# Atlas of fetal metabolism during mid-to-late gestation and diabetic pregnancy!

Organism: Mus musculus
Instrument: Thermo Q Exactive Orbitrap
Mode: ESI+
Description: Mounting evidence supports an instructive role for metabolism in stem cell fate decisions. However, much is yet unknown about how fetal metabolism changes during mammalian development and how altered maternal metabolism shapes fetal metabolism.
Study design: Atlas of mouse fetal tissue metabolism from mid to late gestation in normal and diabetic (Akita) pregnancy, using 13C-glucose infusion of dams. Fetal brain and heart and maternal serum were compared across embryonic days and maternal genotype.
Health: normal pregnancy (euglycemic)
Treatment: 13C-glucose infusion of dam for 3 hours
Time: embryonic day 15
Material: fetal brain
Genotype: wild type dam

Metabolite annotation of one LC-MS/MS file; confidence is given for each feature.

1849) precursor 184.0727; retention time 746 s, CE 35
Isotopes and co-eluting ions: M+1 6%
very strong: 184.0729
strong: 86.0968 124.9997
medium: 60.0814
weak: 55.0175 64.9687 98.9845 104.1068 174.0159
Ion formula C5H15NO4P+; adduct and structure open. Confidence 1.00.
Peak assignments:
  60.0814: C3H10N+
  86.0968: C5H12N+ loss of H3PO4
  124.9997: C2H6O4P+ loss of C3H9N
  184.0729: C5H15NO4P+ precursor

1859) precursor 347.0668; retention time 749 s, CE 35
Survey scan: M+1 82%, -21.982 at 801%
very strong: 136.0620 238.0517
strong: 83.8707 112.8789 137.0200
Unassigned.

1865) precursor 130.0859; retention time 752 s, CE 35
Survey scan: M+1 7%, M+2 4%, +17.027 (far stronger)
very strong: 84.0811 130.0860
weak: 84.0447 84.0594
Ion C6H12NO2+, likely [M+H]+ of C6H11NO2; structure open. Confidence 0.97.
Ranked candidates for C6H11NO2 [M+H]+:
  13% Pipecolic acid, O=C(O)C1CCCCN1
  87% not listed
Peak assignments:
  84.0811: C5H10N+ loss of CH2O2
  130.0860: C6H12NO2+ precursor
